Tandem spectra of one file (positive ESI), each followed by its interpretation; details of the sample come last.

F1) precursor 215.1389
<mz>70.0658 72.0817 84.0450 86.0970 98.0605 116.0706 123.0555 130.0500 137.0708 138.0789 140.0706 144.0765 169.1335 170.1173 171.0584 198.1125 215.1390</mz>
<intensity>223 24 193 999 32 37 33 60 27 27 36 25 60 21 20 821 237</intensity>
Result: Peaks explained: 198.1125 C10H16NO3+, 86.0970 C5H12N+. C10H19N2O3+; most likely C10H18N2O3 as [M+H]+. No structure assigned. Class: Carboxylic acids and derivatives. Confidence 0.96. Eluted at 5.5 min.
Candidates for C10H18N2O3 [M+H]+, with the chance of each: 2-amino-5-oxo-5-piperidin-1-ylpentanoic acid, NC(CCC(=O)N1CCCCC1)C(=O)O (in silico), p=0.13 | none of these, p=0.87

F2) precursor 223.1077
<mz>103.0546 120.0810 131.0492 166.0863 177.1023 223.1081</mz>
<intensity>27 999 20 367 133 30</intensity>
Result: Neutral losses: CH2O2 (formic acid (or H2O + CO)) to 177.1023. Characteristic ions: 120.0810 phenylalanine immonium. C11H14N2O3, seen as [M+H]+. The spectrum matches Glycyl-L-phenylalanine, NCC(=O)NC(Cc1ccccc1)C(=O)O (MSI level 2). Compound class: Carboxylic acids and derivatives. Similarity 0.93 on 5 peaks. Eluted at 5.5 min.

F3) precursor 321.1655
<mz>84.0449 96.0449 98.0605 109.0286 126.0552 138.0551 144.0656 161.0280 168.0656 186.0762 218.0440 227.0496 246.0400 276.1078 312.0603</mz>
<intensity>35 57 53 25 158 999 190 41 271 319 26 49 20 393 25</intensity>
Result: Fragment formulas: 276.1078 C11H18NO7+, 186.0762 C8H12NO4+, 138.0551 C7H8NO2+. The ion is C13H25N2O7+. Class: Organooxygen compounds. Confidence 1.00. Eluted at 5.6 min.

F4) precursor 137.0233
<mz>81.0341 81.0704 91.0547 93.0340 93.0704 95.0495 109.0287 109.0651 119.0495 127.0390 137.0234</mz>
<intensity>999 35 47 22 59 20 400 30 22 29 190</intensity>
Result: Fragments: 109.0287 C6H5O2+, 81.0341 C5H5O+. The ion is C7H5O3+. Confidence 1.00. Eluted at 5.6 min.

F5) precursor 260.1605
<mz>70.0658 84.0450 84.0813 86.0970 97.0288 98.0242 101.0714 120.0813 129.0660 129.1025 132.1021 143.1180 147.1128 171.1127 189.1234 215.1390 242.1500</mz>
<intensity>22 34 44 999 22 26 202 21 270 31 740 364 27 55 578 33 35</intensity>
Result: Fragment formulas: 189.1234 C8H17N2O3+, 143.1180 C7H15N2O+, 132.1021 C6H14NO2+, 86.0970 C5H12N+. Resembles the [M+H]+ spectrum of Gly-Ile (CCC(C)C(NC(=O)CN)C(=O)O, m/z 189.1234); the precursor differs by +C3H5NO. So [M+H]+ of C11H21N3O4. The scaffold is a hypothesis. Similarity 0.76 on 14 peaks. Eluted at 5.7 min.

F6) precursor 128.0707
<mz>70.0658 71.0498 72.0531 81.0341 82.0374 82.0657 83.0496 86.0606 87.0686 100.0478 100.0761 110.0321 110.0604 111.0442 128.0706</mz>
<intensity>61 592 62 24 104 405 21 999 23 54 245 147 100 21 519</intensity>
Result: Main product ions: 86.0606 C4H8NO+, 82.0657 C5H8N+, 71.0498 C4H7O+. The ion is C6H10NO2+. Confidence 0.99. Eluted at 5.7 min.

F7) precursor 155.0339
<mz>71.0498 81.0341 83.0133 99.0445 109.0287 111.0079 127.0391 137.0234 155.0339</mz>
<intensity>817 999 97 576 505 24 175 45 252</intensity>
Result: The precursor loses CH2O2 (formic acid (or H2O + CO)) to 109.0287. Putatively patulin (C7H6O4, [M+H]+): O=C1C=C2C(=CCOC2O)O1. Belongs to Organoheterocyclic compounds / Pyrans. Eluted at 5.7 min.

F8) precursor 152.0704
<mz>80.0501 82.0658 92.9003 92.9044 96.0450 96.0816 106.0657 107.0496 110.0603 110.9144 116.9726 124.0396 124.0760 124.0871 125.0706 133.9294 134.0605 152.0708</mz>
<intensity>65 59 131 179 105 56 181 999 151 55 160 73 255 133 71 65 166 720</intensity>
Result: The ion is C8H10NO2+. Confidence 1.00. Eluted at 5.8 min.

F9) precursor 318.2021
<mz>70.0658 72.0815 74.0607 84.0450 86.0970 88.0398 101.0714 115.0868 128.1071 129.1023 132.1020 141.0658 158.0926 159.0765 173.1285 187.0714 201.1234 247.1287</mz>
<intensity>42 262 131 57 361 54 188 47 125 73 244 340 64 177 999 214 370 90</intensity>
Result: Peaks explained: 201.1234 C9H17N2O3+, 173.1285 C8H17N2O2+. C14H28N3O5+; most likely C14H27N3O5 as [M+H]+. No structure assigned. Class: Polypeptides. Confidence 0.98. Eluted at 5.8 min.
Candidates for C14H27N3O5 [M+H]+, with the chance of each: Thr-Val-Val, CC(C)C(NC(=O)C(NC(=O)C(N)C(C)O)C(C)C)C(=O)O, p=0.15 | Ser-Leu-Val, CC(C)CC(NC(=O)C(N)CO)C(=O)NC(C(=O)O)C(C)C, p=0.03 | none of these, p=0.82

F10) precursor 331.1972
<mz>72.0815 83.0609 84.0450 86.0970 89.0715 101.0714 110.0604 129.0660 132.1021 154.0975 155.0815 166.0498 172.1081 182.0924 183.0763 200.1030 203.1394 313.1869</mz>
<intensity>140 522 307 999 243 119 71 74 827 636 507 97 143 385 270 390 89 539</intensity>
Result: Main product ions: 132.1021 C6H14NO2+, 86.0970 C5H12N+. C14H27N4O5+; most likely C14H26N4O5 as [M+H]+. No structure assigned. Confidence 1.00. Eluted at 5.9 min.
Candidates for C14H26N4O5 [M+H]+, with the chance of each: Gln-Ala-Leu, CC(C)CC(NC(=O)C(C)NC(=O)C(N)CCC(N)=O)C(=O)O, p=0.11 | none of these, p=0.89

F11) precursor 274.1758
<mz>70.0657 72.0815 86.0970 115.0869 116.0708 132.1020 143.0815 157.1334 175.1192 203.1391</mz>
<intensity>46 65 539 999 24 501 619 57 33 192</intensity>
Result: Fragment formulas: 203.1391 C9H19N2O3+, 143.0815 C6H11N2O2+, 132.1020 C6H14NO2+, 115.0869 C5H11N2O+, 86.0970 C5H12N+, 72.0815 C4H10N+. C12H24N3O4+; most likely C12H23N3O4 as [M+H]+. No structure assigned. Confidence 1.00. Eluted at 5.9 min.
Candidates for C12H23N3O4 [M+H]+, with the chance of each: Ala-Ala-Leu, CC(C)CC(NC(=O)C(C)NC(=O)C(C)N)C(=O)O, p=0.19 | Ala-Ala-Ile, CCC(C)C(NC(=O)C(C)NC(=O)C(C)N)C(=O)O, p=0.14 | none of these, p=0.67

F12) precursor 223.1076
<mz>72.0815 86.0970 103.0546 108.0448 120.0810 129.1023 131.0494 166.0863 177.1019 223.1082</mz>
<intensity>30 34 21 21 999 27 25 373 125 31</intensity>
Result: Peaks explained: 177.1019 C10H13N2O+, 166.0863 C9H12NO2+, 131.0494 C9H7O+, 120.0810 C8H10N+, 103.0546 C8H7+. [M+H]+, C11H14N2O3, C(Cc1ccccc1)(NC(=O)CN)C(=O)O, Glycyl-L-phenylalanine [level 2]. Class: Organic acids and derivatives > Carboxylic acids and derivatives. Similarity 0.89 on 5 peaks. Eluted at 5.9 min.

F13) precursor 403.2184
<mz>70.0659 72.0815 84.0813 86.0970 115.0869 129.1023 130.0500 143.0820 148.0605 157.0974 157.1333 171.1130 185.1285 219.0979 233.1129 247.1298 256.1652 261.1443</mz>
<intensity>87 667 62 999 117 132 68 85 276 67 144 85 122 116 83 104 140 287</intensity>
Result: Assigned ions: 86.0970 C5H12N+, 72.0815 C4H10N+. C17H31N4O7+; most likely C17H30N4O7 as [M+H]+. No structure assigned. Confidence 0.94. Eluted at 5.9 min.
Candidates for C17H30N4O7 [M+H]+, with the chance of each: CC(C)CC(N)C(=O)NC(C)C(=O)NC(C)C(=O)NC(CCC(=O)O)C(=O)O (in silico), p=0.07 | CC(C)CC(NC(=O)C(C)NC(=O)C(C)N)C(=O)NC(CCC(=O)O)C(=O)O (in silico), p=0.04 | none of these, p=0.89

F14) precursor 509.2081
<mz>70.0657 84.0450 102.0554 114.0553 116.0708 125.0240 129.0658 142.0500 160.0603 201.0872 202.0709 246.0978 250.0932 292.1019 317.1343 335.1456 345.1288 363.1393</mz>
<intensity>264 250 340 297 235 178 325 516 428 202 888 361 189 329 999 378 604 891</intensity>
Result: Fragments: 317.1343 C13H21N2O7+, 202.0709 C8H12NO5+, 142.0500 C6H8NO3+. C19H33N4O12+; most likely C19H32N4O12 as [M+H]+. No structure assigned. Class: Carboxylic acids and derivatives. Confidence 0.97. Eluted at 6.0 min.

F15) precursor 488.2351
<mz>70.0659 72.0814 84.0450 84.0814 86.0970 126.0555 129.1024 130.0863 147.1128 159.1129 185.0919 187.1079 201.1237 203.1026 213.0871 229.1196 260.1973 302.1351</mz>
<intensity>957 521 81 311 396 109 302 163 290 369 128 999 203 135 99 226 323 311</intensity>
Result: Fragments: 187.1079 C8H15N2O3+, 86.0970 C5H12N+, 72.0814 C4H10N+, 70.0659 C4H8N+. C20H34N5O9+; most likely C20H33N5O9 as [M+H]+. No structure assigned. Class: Polypeptides. Confidence 0.94. Eluted at 6.0 min.

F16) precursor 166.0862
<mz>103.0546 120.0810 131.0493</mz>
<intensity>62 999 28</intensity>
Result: Peaks explained: 120.0810 C8H10N+, 103.0546 C8H7+. The ion is C9H12NO2+. Class: Carboxylic acids and derivatives. Confidence 1.00. Eluted at 6.1 min.

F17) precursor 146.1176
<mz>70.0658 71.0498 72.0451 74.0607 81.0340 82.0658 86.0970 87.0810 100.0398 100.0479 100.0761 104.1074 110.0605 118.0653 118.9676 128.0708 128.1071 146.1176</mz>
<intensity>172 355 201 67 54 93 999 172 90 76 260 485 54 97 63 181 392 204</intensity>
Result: Main product ions: 128.1071 C7H14NO+, 104.1074 C5H14NO+, 86.0970 C5H12N+. The ion is C7H16NO2+. Confidence 1.00. Eluted at 6.1 min.

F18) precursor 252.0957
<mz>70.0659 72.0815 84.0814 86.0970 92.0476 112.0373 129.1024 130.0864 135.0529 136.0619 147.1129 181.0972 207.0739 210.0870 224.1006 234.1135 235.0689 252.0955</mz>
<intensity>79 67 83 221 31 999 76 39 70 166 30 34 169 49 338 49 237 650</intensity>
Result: The ion is C9H15N3NaO4+. Class: Carboxylic acids and derivatives. This ion alone may not settle the call. Confidence 0.95. Eluted at 6.1 min.

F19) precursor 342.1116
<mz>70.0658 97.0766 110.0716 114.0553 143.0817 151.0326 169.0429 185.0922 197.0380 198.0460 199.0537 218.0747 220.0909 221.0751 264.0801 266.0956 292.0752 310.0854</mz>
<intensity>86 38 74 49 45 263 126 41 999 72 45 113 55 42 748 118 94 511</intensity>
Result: Assigned ions: 310.0854 C13H16N3O4S+, 264.0801 C12H14N3O2S+, 197.0380 C8H9N2O2S+, 151.0326 C7H7N2S+. C14H20N3O5S+; most likely C14H19N3O5S as [M+H]+. No structure assigned. Confidence 0.94. Eluted at 6.1 min.

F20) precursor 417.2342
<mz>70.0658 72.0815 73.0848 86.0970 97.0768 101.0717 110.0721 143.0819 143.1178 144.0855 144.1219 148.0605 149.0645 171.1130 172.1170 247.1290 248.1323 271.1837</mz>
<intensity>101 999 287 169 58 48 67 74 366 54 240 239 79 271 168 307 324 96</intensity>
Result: Main product ions: 247.1290 C10H19N2O5+, 171.1130 C8H15N2O2+, 143.1178 C7H15N2O+, 72.0815 C4H10N+. C18H33N4O7+; most likely C18H32N4O7 as [M+H]+. No structure assigned. Class: Polypeptides. Confidence 0.98. Eluted at 6.2 min.

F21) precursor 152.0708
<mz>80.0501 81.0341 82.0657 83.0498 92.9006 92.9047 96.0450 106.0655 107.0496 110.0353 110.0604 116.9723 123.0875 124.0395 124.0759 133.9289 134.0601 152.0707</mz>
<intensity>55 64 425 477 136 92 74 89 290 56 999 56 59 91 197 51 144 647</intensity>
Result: Assigned ions: 134.0601 C8H8NO+, 124.0759 C7H10NO+, 110.0604 C6H8NO+, 107.0496 C7H7O+, 83.0498 C5H7O+, 82.0657 C5H8N+. The ion is C8H10NO2+. Confidence 1.00. Eluted at 6.2 min.

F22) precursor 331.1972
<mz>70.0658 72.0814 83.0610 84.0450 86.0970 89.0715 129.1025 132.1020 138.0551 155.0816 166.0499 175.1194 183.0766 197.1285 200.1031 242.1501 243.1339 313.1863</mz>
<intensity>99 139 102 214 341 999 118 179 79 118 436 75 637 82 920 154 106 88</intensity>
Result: Main product ions: 200.1031 C8H14N3O3+, 183.0766 C8H11N2O3+, 89.0715 C3H9N2O+. C14H27N4O5+; most likely C14H26N4O5 as [M+H]+. No structure assigned. Class: Polypeptides. Confidence 0.99. Eluted at 6.3 min.

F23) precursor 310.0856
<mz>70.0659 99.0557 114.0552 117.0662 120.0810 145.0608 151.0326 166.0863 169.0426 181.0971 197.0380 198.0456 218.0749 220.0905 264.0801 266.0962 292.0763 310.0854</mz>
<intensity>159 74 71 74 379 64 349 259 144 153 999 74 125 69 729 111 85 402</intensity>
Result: Fragments: 264.0801 C12H14N3O2S+, 197.0380 C8H9N2O2S+. C13H16N3O4S+; most likely C13H15N3O4S as [M+H]+. No structure assigned. Confidence 0.82. Eluted at 6.3 min.

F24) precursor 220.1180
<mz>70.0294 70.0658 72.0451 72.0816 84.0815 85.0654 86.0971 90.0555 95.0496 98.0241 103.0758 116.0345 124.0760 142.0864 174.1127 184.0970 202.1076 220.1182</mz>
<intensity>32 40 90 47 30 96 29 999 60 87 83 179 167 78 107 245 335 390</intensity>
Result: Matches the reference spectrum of pantothenic acid. Formula C9H17NO5, ion [M+H]+, structure CC(C)(CO)C(O)C(=O)NCCC(=O)O. Belongs to Organic oxygen compounds / Organooxygen compounds. Eluted at 6.4 min.

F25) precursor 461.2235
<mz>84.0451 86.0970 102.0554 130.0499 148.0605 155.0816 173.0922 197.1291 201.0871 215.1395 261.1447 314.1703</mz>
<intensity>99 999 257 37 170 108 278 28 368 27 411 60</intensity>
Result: C19H33N4O9+; most likely C19H32N4O9 as [M+H]+. No structure assigned. Class: Polypeptides. Confidence 1.00. Eluted at 6.4 min.

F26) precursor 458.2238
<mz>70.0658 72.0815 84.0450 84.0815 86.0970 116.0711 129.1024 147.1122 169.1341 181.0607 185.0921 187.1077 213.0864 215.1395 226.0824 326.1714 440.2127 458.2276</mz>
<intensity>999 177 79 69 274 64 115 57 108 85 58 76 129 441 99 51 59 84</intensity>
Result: C19H32N5O8+; most likely C19H31N5O8 as [M+H]+. No structure assigned. Confidence 0.97. Eluted at 6.4 min.
Candidates for C19H31N5O8 [M+H]+, with the chance of each: CC(C)C(NC(=O)C1CCCN1C(=O)C(CC(=O)O)NC(=O)C(N)CCC(N)=O)C(=O)O (in silico), p=0.11 | none of these, p=0.89

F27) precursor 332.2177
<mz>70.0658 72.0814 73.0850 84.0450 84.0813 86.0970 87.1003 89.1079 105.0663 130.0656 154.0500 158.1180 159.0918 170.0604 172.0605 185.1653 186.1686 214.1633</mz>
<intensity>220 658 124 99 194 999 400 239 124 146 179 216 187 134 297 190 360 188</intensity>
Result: Assigned ions: 172.0605 C7H10NO4+, 158.1180 C8H16NO2+, 89.1079 C4H13N2+, 86.0970 C5H12N+, 72.0814 C4H10N+, 70.0658 C4H8N+. C15H30N3O5+; most likely C15H29N3O5 as [M+H]+. No structure assigned. Confidence 0.95. Eluted at 6.5 min.

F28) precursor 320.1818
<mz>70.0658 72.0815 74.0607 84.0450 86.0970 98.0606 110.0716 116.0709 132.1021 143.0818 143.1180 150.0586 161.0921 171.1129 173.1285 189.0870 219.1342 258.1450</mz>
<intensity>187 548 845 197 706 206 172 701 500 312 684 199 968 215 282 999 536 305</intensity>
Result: Fragments: 189.0870 C7H13N2O4+, 161.0921 C6H13N2O3+, 143.1180 C7H15N2O+, 116.0709 C5H10NO2+, 86.0970 C5H12N+, 74.0607 C3H8NO+. C13H26N3O6+; most likely C13H25N3O6 as [M+H]+. No structure assigned. Class: Polypeptides. Confidence 0.98. Eluted at 6.5 min.

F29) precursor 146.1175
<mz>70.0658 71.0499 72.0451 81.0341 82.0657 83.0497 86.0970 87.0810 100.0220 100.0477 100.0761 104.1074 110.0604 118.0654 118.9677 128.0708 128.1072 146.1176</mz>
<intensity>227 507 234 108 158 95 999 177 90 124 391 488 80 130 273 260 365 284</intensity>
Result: Assigned ions: 86.0970 C5H12N+, 71.0499 C4H7O+. The ion is C7H16NO2+. Confidence 1.00. Eluted at 6.5 min.

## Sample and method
Organism or sample type: Streptomyces clavuligerus
Strain: ATCC 27064
Data set: Streptomyces clavuligerus Lab
Keywords: Specialized metabolites
